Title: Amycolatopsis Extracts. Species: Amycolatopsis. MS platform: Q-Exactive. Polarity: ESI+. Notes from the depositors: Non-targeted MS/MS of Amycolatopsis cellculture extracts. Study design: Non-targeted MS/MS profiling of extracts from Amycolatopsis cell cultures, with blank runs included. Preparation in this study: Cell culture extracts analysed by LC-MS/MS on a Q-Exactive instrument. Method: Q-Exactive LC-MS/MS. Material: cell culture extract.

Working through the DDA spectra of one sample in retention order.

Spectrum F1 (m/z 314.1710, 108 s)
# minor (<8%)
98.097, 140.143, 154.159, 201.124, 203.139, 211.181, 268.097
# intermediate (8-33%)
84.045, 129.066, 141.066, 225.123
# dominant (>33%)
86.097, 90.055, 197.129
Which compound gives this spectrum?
Composition C14H24N3O5+; not identified further. (p = 1.00).
Annotated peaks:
  225.123 C11H17N2O3+
  201.124 C9H17N2O3+
  197.129 C10H17N2O2+
  154.159 C10H20N+
  141.066 C6H9N2O2+
  140.143 C9H18N+
  129.066 C5H9N2O2+
  90.055 C3H8NO2+
  86.097 C5H12N+
  84.045 C4H6NO+

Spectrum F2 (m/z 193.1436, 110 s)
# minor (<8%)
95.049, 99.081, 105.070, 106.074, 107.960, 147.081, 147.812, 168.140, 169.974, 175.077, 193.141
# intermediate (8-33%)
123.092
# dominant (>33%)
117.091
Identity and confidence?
C9H21O4+; most likely C9H20O4 as [M+H]+. No structure assigned. Class: Organooxygen compounds. (p = 0.90).
Annotated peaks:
  193.141 precursor
  117.091 C6H13O2+
  105.070 C8H9+
  99.081 C6H11O+

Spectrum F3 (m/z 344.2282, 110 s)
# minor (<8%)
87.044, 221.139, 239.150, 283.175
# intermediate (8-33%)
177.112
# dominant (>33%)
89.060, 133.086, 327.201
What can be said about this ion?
Best structure, with high confidence: heptaethylene glycol, OCCOCCOCCOCCOCCOCCOCCO (C14H30O8, [M+NH4]+). Class: Organooxygen compounds. (p = 0.96).
Annotated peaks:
  327.201 C14H31O8+
  283.175 C12H27O7+ from *OCCOCCOCCOCCOCCOCCO
  177.112 C8H17O4+ from *CCOCCOCCOCCO
  133.086 C6H13O3+ from *CCOCCOCCO
  89.060 C4H9O2+ from *CCOCCO
Ranked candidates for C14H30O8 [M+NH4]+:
  heptaethylene glycol, OCCOCCOCCOCCOCCOCCOCCO 96%
  none of these 4%

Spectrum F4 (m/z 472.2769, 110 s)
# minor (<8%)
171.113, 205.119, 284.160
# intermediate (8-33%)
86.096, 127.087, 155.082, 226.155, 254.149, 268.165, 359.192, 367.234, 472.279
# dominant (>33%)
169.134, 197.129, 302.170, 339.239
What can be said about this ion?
C21H38N5O7+; most likely C21H37N5O7 as [M+H]+. No structure assigned. Class: Polypeptides. (p = 0.97).
Annotated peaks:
  472.279 precursor
  367.234 C18H31N4O4+
  359.192 C15H27N4O6+
  302.170 C13H24N3O5+
  268.165 C13H22N3O3+
  254.149 C12H20N3O3+
  226.155 C11H20N3O2+
  205.119 C8H17N2O4+
  197.129 C10H17N2O2+
  171.113 C8H15N2O2+
  169.134 C9H17N2O+
  155.082 C7H11N2O2+
  127.087 C6H11N2O+
  86.096 C5H12N+
Ranked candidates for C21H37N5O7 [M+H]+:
  CC(C)CC(N)C(=O)NCC(=O)N1CCCC1C(=O)NC(C(=O)NC(CO)C(=O)O)C(C)C (in silico) 5%
  CCC(C)C(N)C(=O)NCC(=O)N1CCCC1C(=O)NC(C(=O)NC(CO)C(=O)O)C(C)C (in silico) 5%
  none of these 90%

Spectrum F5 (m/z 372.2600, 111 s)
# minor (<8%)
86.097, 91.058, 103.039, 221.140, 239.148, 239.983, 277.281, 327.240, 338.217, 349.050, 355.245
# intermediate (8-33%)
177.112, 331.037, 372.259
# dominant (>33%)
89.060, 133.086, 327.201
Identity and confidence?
C16H38NO8+; most likely C16H34O8 as [M+NH4]+. No structure assigned. Class: Organooxygen compounds. (p = 0.93).
Annotated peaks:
  372.259 precursor
  327.201 C14H31O8+
  177.112 C8H17O4+
  133.086 C6H13O3+
  103.039 C4H7O3+
  89.060 C4H9O2+
Ranked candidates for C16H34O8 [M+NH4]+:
  CCOCCOCCOCCOCCOCCOCCOCCO 20%
  none of these 80%

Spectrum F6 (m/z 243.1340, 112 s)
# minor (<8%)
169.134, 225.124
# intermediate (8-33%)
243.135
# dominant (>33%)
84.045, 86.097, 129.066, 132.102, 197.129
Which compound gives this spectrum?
Composition C11H19N2O4+; not identified further. Class: Carboxylic acids and derivatives. (p = 1.00).
Annotated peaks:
  243.135 precursor
  197.129 C10H17N2O2+
  169.134 C9H17N2O+
  132.102 C6H14NO2+
  129.066 C5H9N2O2+
  86.097 C5H12N+
  84.045 C4H6NO+

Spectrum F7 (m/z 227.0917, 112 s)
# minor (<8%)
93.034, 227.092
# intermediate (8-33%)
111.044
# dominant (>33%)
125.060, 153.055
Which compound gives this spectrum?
C11H15O5+; most likely C11H14O5 as [M+H]+. No structure assigned. (p = 0.99).
Annotated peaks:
  227.092 precursor
  153.055 C8H9O3+
  125.060 C7H9O2+
  111.044 C6H7O2+
  93.034 C6H5O+
Ranked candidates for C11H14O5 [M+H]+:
  2-(4-hydroxy-3-methoxyphenyl)-1,3-dioxan-5-ol, COc1cc(C2OCC(O)CO2)ccc1O 13%
  none of these 87%

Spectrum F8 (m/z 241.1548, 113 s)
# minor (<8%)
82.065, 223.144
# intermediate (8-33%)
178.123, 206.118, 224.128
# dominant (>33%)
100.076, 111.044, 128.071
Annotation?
Composition C12H21N2O3+; not identified further. (p = 1.00).
Annotated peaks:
  224.128 C12H18NO3+
  223.144 C12H19N2O2+
  206.118 C12H16NO2+
  178.123 C11H16NO+
  128.071 C6H10NO2+
  111.044 C6H7O2+
  100.076 C5H10NO+
  82.065 C5H8N+

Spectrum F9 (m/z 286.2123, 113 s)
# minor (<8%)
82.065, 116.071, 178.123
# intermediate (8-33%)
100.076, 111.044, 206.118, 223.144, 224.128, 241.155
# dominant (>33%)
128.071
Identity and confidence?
Composition C14H28N3O3+; not identified further. Another ion of the same compound would help confirm this. (p = 0.95).
Annotated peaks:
  241.155 C12H21N2O3+
  223.144 C12H19N2O2+
  128.071 C6H10NO2+
  111.044 C6H7O2+
  100.076 C5H10NO+

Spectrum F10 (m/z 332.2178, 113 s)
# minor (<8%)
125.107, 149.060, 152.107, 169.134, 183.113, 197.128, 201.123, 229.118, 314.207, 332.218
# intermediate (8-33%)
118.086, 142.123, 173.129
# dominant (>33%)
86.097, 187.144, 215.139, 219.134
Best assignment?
C15H30N3O5+; most likely C15H29N3O5 as [M+H]+. No structure assigned. Class: Polypeptides. (p = 1.00).
Annotated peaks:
  332.218 precursor
  314.207 C15H28N3O4+
  219.134 C9H19N2O4+
  215.139 C10H19N2O3+
  201.123 C9H17N2O3+
  197.128 C10H17N2O2+
  187.144 C9H19N2O2+
  173.129 C8H17N2O2+
  152.107 C9H14NO+
  142.123 C8H16NO+
  118.086 C5H12NO2+
  86.097 C5H12N+
Ranked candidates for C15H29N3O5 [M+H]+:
  Ile-Thr-Val, CCC(C)C(N)C(=O)NC(C(=O)NC(C(=O)O)C(C)C)C(C)O 28%
  Leu-Thr-Val, CC(C)CC(N)C(=O)NC(C(=O)NC(C(=O)O)C(C)C)C(C)O 18%
  none of these 54%

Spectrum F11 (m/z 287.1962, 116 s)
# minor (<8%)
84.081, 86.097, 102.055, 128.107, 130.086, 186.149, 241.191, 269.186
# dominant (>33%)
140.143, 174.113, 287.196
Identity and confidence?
C14H27N2O4+; most likely C14H26N2O4 as [M+H]+. No structure assigned. Class: Carboxylic acids and derivatives. (p = 0.86).
Annotated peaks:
  287.196 precursor
  269.186 C14H25N2O3+
  186.149 C10H20NO2+
  174.113 C8H16NO3+
  140.143 C9H18N+
  130.086 C6H12NO2+
  128.107 C7H14NO+
  102.055 C4H8NO2+
  86.097 C5H12N+
  84.081 C5H10N+

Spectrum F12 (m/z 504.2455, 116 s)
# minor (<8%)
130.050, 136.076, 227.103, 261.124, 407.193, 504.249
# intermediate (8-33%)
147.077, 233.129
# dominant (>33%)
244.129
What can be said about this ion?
Composition C24H34N5O7+; not identified further. Class: Polypeptides. (p = 1.00).
Annotated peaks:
  504.249 precursor
  261.124 C14H17N2O3+
  244.129 C10H18N3O4+
  233.129 C13H17N2O2+
  227.103 C10H15N2O4+
  147.077 C5H11N2O3+
  130.050 C5H8NO3+

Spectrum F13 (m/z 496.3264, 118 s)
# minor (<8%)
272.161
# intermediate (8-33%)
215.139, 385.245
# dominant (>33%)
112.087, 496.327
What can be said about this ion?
Unknown.

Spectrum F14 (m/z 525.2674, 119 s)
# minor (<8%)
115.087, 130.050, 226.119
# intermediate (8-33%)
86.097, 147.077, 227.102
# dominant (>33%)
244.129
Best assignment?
Composition C23H37N6O8+; not identified further. Class: Polypeptides. (p = 0.93).
Annotated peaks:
  244.129 C10H18N3O4+
  227.102 C10H15N2O4+
  147.077 C5H11N2O3+
  130.050 C5H8NO3+
  86.097 C5H12N+

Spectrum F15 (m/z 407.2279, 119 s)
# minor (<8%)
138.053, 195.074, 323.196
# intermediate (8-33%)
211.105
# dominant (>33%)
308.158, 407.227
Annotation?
C18H32N4NaO5+; most likely C18H32N4O5 as [M+Na]+. No structure assigned. Class: Polypeptides. (p = 1.00).
Annotated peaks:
  407.227 precursor
  308.158 C13H23N3NaO4+
  211.105 C8H16N2NaO3+
Ranked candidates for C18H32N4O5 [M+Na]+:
  CCC(C)C(N)C(=O)NCC(=O)N1CCCC1C(=O)NC(C(=O)O)C(C)C (in silico) 12%
  CC(C)CC(N)C(=O)NCC(=O)N1CCCC1C(=O)NC(C(=O)O)C(C)C (in silico) 12%
  none of these 76%

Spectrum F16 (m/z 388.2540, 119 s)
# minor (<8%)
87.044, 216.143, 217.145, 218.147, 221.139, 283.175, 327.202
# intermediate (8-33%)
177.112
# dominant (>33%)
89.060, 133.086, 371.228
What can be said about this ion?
Best structure, with high confidence: Octaethylene glycol, OCCOCCOCCOCCOCCOCCOCCOCCO (C16H34O9, [M+NH4]+). Class: Organooxygen compounds. (p = 0.91).
Annotated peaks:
  371.228 C16H35O9+
  283.175 C12H27O7+ from *OCCOCCOCCOCCOCCOCCO
  177.112 C8H17O4+ from *CCOCCOCCOCCO
  133.086 C6H13O3+ from *CCOCCOCCO
  89.060 C4H9O2+ from *CCOCCO
  87.044 C4H7O2+
Ranked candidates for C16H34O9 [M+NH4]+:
  Octaethylene glycol, OCCOCCOCCOCCOCCOCCOCCOCCO 91%
  none of these 9%

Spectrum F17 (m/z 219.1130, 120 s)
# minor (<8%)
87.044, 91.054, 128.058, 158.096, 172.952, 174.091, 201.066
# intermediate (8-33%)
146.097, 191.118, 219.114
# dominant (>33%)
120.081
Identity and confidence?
Composition C12H15N2O2+; not identified further. Class: Carboxylic acids and derivatives. (p = 1.00).
Annotated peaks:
  219.114 precursor
  191.118 C11H15N2O+
  174.091 C11H12NO+
  158.096 C11H12N+
  146.097 C10H12N+
  120.081 C8H10N+
Ranked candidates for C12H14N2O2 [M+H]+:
  Cyclo(L-Phe-Ala), CC1NC(=O)C(Cc2ccccc2)NC1=O 46%
  none of these 54%

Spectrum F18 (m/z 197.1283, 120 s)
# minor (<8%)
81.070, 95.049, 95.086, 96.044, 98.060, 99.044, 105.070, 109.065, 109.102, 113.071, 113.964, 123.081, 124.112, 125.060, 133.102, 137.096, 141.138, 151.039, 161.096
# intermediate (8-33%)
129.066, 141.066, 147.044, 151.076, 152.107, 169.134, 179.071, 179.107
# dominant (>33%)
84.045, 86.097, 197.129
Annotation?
Composition C10H17N2O2+; not identified further. Class: Carboxylic acids and derivatives. Possibly formed in the source. (p = 0.93).
Annotated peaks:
  197.129 precursor
  169.134 C9H17N2O+
  152.107 C9H14NO+
  151.076 C9H11O2+
  141.066 C6H9N2O2+
  129.066 C5H9N2O2+
  123.081 C8H11O+
  86.097 C5H12N+
  84.045 C4H6NO+
